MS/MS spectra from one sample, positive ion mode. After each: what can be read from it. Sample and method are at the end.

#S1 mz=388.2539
89.060 (100) C4H9O2+ (piece *CCOCCO)
133.086 (63) C6H13O3+ (piece *CCOCCOCCO)
177.112 (17) C8H17O4+ (piece *CCOCCOCCOCCO)
371.228 (17) C16H35O9+ (NH3 lost)
87.044 (4)
327.201 (2)
221.139 (2)
283.174 (2)
90.063 (2)
134.089 (2)
131.070 (1)
372.231 (1)
239.149 (1)
Interpretation: [M+NH4]+ of C16H34O9: Octaethylene glycol, OCCOCCOCCOCCOCCOCCOCCOCCO. Likely class: Organooxygen compounds. Retention 2.4 min.
Ranked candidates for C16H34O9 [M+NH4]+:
Octaethylene glycol, OCCOCCOCCOCCOCCOCCOCCOCCO 0.90
other 0.10

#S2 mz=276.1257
163.075 (100) C10H11O2+ (C2H11NO2S lost)
181.086 (82) C10H13O3+ (C2H9NOS lost)
135.080 (80) C9H11O+ (C3H11NO3S lost)
199.096 (46) C10H15O4+ (C2H7NS lost)
259.099 (42) C12H19O4S+ (NH3 lost)
121.065 (27) C8H9O+ (C4H13NO3S lost)
93.070 (24) C7H9+ (C5H13NO4S lost)
117.070 (18) C9H9+ (C3H13NO4S lost)
153.091 (18) C9H13O2+ (C3H9NO2S lost)
91.054 (9) C7H7+ (C5H15NO4S lost)
276.126 (9) C12H22NO4S+ (precursor)
107.049 (8) C7H7O+ (C5H15NO3S lost)
107.085 (7) C8H11+ (C4H11NO4S lost)
145.065 (6) C10H9O+ (C2H13NO3S lost)
164.079 (4)
79.054 (4) C6H7+ (C6H15NO4S lost)
182.089 (4)
213.058 (4)
241.088 (3)
136.084 (3)
171.047 (3)
137.060 (3)
260.103 (3)
119.086 (2)
153.037 (2)
200.100 (2)
231.068 (1)
139.075 (1)
Interpretation: Ion formula C12H22NO4S+; adduct and structure open. Retention 2.5 min.

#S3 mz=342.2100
89.060 (100) C4H9O2+
133.086 (93) C6H13O3+
113.060 (68) C6H9O2+
87.044 (41) C4H7O2+
85.028 (36) C4H5O2+
307.174 (33) C14H27O7+ (H2O + NH3 lost)
135.080 (13) C9H11O+
259.085 (12)
177.112 (10) C8H17O4+ (C6H15NO4 lost)
131.070 (9) C6H11O3+
100.076 (9)
169.133 (9)
265.107 (8)
167.106 (7) C10H15O2+ (C4H17NO6 lost)
221.139 (7) C10H21O5+ (C4H11NO3 lost)
181.086 (7) C10H13O3+ (C4H19NO5 lost)
166.086 (7) C9H12NO2+ (C5H20O6 lost)
86.097 (6)
103.039 (6) C4H7O3+
116.071 (5)
107.085 (5) C8H11+
149.107 (5)
219.122 (5)
163.075 (5) C10H11O2+ (C4H21NO6 lost)
131.053 (5)
60.081 (4)
149.096 (4)
93.070 (4)
Interpretation: Ion C14H32NO8+, likely [M+NH4]+ of C14H28O8; structure open. Likely class: Organooxygen compounds. Retention 2.5 min.

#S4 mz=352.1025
130.065 (100) C9H8N+
176.071 (70) C10H10NO2+ (C6H8O6 lost)
172.076 (14) C11H10NO+ (C5H8O7 lost)
99.080 (6) C6H11O+
218.081 (6) C12H12NO3+ (C4H6O5 lost)
141.018 (6) C6H5O4+
131.069 (5)
144.081 (4) C10H10N+
159.101 (4)
177.074 (4)
103.039 (4)
316.082 (3)
85.028 (3)
170.060 (3)
159.113 (3)
141.091 (3)
288.086 (3)
81.070 (2)
175.059 (2)
97.028 (2)
188.071 (2)
306.096 (2)
174.055 (1)
123.080 (1)
113.023 (1)
103.075 (1)
270.076 (1)
Interpretation: Ion C16H18NO8+, likely [M+H]+ of C16H17NO8; structure open. Retention 2.5 min.
Ranked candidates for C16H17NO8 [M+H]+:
O=C(O)Cc1cn(C2OC(C(=O)O)C(O)C(O)C2O)c2ccccc12 (in silico) 0.19
Indolylacetylglucuronide, O=C(Cc1c[nH]c2ccccc12)OC1OC(C(=O)O)C(O)C(O)C1O 0.04
other 0.77

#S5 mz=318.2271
85.028 (100) C4H5O2+
318.226 (68) C16H32NO5+ (precursor)
109.101 (33) C8H13+
110.104 (27)
139.112 (22) C9H15O+ (C7H17NO4 lost)
241.143 (21) C13H21O4+ (C3H11NO lost)
60.081 (16) C3H10N+
155.070 (12) C8H11O3+ (C8H21NO2 lost)
225.112 (11)
207.101 (11)
69.070 (11) C5H9+
261.133 (10)
111.117 (9) C8H15+
242.138 (8)
254.138 (7)
189.091 (7)
86.032 (7)
161.096 (6) C11H13O+ (C5H19NO4 lost)
61.040 (6)
300.142 (5)
94.032 (5)
97.101 (5) C7H13+
144.102 (5) C7H14NO2+ (C9H18O3 lost)
179.106 (5)
120.080 (5) C8H10N+ (C8H22O5 lost)
77.006 (5)
166.086 (4) C9H12NO2+ (C7H20O3 lost)
81.070 (4) C6H9+
Interpretation: acylcarnitine; CAR 9:0;O; C16H31NO5; [M+H]+. Retention 2.5 min.

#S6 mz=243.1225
125.060 (100) C7H9O2+ (C5H10O3 lost)
225.112 (70) C12H17O4+ (H2O lost)
143.070 (62) C7H11O3+ (C5H8O2 lost)
161.096 (53) C11H13O+ (CH6O4 lost)
69.070 (50) C5H9+ (C7H10O5 lost)
165.091 (38) C10H13O2+ (C2H6O3 lost)
119.086 (37) C9H11+ (C3H8O5 lost)
141.102 (31)
189.091 (30) C12H13O2+ (3 H2O lost)
109.028 (30) C6H5O2+ (C6H14O3 lost)
179.107 (29) C11H15O2+ (CH2O2 + H2O lost)
207.102 (28) C12H15O3+ (2 H2O lost)
183.102 (26) C10H15O3+ (C2H4O2 lost)
225.160 (25)
133.101 (22) C10H13+ (C2H6O5 lost)
97.065 (20) C6H9O+ (C6H10O4 lost)
243.123 (17) C12H19O5+ (precursor)
147.080 (16) C10H11O+ (C2H8O4 lost)
81.034 (16) C5H5O+ (C7H14O4 lost)
137.096 (15) C9H13O+ (C3H6O4 lost)
79.054 (15) C6H7+ (C6H12O5 lost)
91.054 (13) C7H7+ (C5H12O5 lost)
187.123 (12)
117.070 (9) C9H9+ (C3H10O5 lost)
161.081 (9) C7H13O4+ (C5H6O lost)
115.075 (8) C6H11O2+ (C6H8O3 lost)
67.055 (8) C5H7+ (C7H12O5 lost)
215.118 (8)
Interpretation: Ion formula C12H19O5+; adduct and structure open. Retention 2.6 min.

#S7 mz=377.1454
243.088 (100) C12H11N4O2+ (piece *n1c2nc(=O)[nH]c(=O)c-2nc2cc(C)c(C)cc21)
377.146 (92) C17H21N4O6+ (precursor)
69.034 (13) C4H5O+
99.044 (10) C5H7O2+
172.087 (9) C10H10N3+
57.034 (7) C3H5O+
244.091 (6)
216.077 (6) C11H10N3O2+ (C6H11NO4 lost)
359.135 (5) C17H19N4O5+ (H2O lost)
71.049 (4) C4H7O+
81.034 (4) C5H5O+
200.082 (3) C11H10N3O+ (C6H11NO5 lost)
75.044 (3) C3H7O2+
71.013 (3) C3H3O2+
117.055 (2) C5H9O3+
61.029 (2) C2H5O2+
73.029 (2) C3H5O2+
Interpretation: C17H20N4O6, seen as [M+H]+. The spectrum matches Riboflavin, Cc1cc2nc3c(=O)[nH]c(=O)nc-3n(CC(O)C(O)C(O)CO)c2cc1C (MSI level 2). Belongs to Organoheterocyclic compounds > Pteridines and derivatives. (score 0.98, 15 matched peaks). Retention 2.5 min.

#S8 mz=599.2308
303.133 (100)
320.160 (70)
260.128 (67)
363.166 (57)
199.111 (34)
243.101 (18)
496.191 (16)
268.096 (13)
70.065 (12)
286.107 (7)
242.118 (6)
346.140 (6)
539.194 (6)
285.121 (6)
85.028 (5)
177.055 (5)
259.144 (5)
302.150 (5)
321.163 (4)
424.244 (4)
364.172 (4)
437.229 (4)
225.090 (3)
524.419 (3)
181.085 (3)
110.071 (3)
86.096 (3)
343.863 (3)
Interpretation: No confident match or formula. Retention 2.4 min.

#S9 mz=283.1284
109.065 (100) C7H9O+ (C6H10N2O4 lost)
137.060 (74) C8H9O2+ (C5H10N2O3 lost)
130.050 (63) C5H8NO3+ (C8H11NO2 lost)
154.086 (23) C8H12NO2+ (C5H7NO3 lost)
84.044 (22) C4H6NO+ (C9H13NO4 lost)
129.066 (12) C5H9N2O2+ (C8H10O3 lost)
147.076 (9) C5H11N2O3+ (C8H8O2 lost)
83.060 (5) C4H7N2+
220.097 (4)
101.071 (4) C4H9N2O+ (C9H10O4 lost)
57.034 (4) C3H5O+
110.068 (3)
266.102 (3) C13H16NO5+ (NH3 lost)
138.063 (2)
192.102 (2)
61.040 (2)
95.049 (2) C6H7O+ (C7H12N2O4 lost)
131.053 (1)
238.107 (1) C12H16NO4+ (CH3NO lost)
265.119 (1)
Interpretation: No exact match. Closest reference: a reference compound, CC=CC=CC(=O)NC(CCC(N)=O)C(=O)O ([M+H]+ 241.1183), shifted by +42.0106 (+C2H2O). Formula C13H18N2O5, [M+H]+. Treat the relationship as a lead only. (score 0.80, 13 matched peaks). Retention 2.5 min.

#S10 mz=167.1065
107.085 (100) C8H11+ (C2H4O2 lost)
149.096 (48) C10H13O+ (H2O lost)
121.101 (35) C9H13+ (CH2O2 lost)
93.070 (34) C7H9+ (C3H6O2 lost)
79.054 (30) C6H7+ (C4H8O2 lost)
105.070 (16) C8H9+ (C2H6O2 lost)
57.034 (15) C3H5O+ (C7H10O lost)
167.107 (15) C10H15O2+ (precursor)
131.085 (9) C10H11+ (2 H2O lost)
95.049 (9) C6H7O+ (C4H8O lost)
67.055 (8) C5H7+ (C5H8O2 lost)
123.080 (7) C8H11O+ (C2H4O lost)
97.065 (4) C6H9O+ (C4H6O lost)
91.054 (4) C7H7+ (C3H8O2 lost)
71.049 (4)
81.070 (4)
108.089 (3)
55.018 (3)
83.049 (3)
95.085 (2)
109.065 (2)
85.065 (2)
125.060 (2)
150.100 (2)
111.080 (2)
124.051 (2)
120.081 (2)
55.055 (2)
Interpretation: Ion formula C10H15O2+; adduct and structure open. Retention 2.5 min.

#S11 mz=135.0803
135.080 (100) C9H11O+ (precursor)
79.054 (54) C6H7+ (C3H4O lost)
107.085 (47) C8H11+ (CO lost)
91.054 (45) C7H7+ (C2H4O lost)
93.070 (44) C7H9+ (C2H2O lost)
107.049 (16) C7H7O+ (C2H4 lost)
55.018 (15) C3H3O+ (C6H8 lost)
95.049 (12) C6H7O+ (C3H4 lost)
117.070 (11) C9H9+ (H2O lost)
105.070 (7) C8H9+ (CH2O lost)
106.065 (7)
67.055 (7) C5H7+ (C4H4O lost)
74.060 (2)
118.065 (2)
81.070 (2) C6H9+ (C3H2O lost)
105.034 (2)
119.086 (2)
65.039 (2)
106.072 (2)
80.058 (2)
69.034 (2)
88.076 (2)
80.050 (2)
116.070 (2)
116.997 (2)
105.045 (2)
56.965 (1)
125.060 (1)
Interpretation: Ion formula C9H11O+; adduct and structure open. Retention 2.4 min.

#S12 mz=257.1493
130.050 (100) C5H8NO3+ (C7H13NO lost)
111.080 (63) C7H11O+ (C5H10N2O3 lost)
147.076 (49) C5H11N2O3+ (C7H10O lost)
129.066 (45) C5H9N2O2+ (C7H12O2 lost)
84.044 (32) C4H6NO+ (C8H15NO3 lost)
83.086 (23) C6H11+ (C6H10N2O4 lost)
128.107 (18) C7H14NO+ (C5H7NO3 lost)
101.071 (17) C4H9N2O+ (C8H12O3 lost)
83.060 (16) C4H7N2+ (C8H14O4 lost)
55.055 (14) C4H7+
102.091 (10) C5H12NO+ (C7H9NO3 lost)
257.150 (9) C12H21N2O4+ (precursor)
240.123 (7) C12H18NO4+ (NH3 lost)
135.080 (7) C9H11O+ (C3H10N2O3 lost)
55.018 (6) C3H3O+
93.070 (5) C7H9+ (C5H12N2O4 lost)
84.081 (5) C5H10N+ (C7H11NO4 lost)
123.117 (5) C9H15+ (C3H6N2O4 lost)
212.128 (5) C11H18NO3+ (CH3NO lost)
210.113 (5) C11H16NO3+ (CH5NO lost)
238.107 (5)
181.086 (4) C10H13O3+ (C2H8N2O lost)
81.070 (4) C6H9+ (C6H12N2O4 lost)
193.138 (4)
95.086 (4)
107.086 (4)
76.039 (3)
121.065 (3)
Interpretation: Ion C12H21N2O4+, likely [M+H]+ of C12H20N2O4; structure open. Likely class: Carboxylic acids and derivatives. Retention 2.5 min.
Ranked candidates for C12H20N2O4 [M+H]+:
N(2)-[(2E)-3-methylhex-2-enoyl]-glutamine, CCCC(C)=CC(=O)NC(CCC(N)=O)C(=O)O 0.17
5-amino-2-(hept-2-enoylamino)-5-oxopentanoic acid, CCCCC=CC(=O)NC(CCC(N)=O)C(=O)O (in silico) 0.06
other 0.77

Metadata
Source: Homo sapiens
Mass spectrometer: Q Exactive
Preparation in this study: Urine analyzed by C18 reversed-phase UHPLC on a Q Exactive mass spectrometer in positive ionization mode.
Method: C18 RP-UHPLC positive mode, Q Exactive
Material: urine
Clinical group: healthy
Title: SEED Grants - - Urine
Accession: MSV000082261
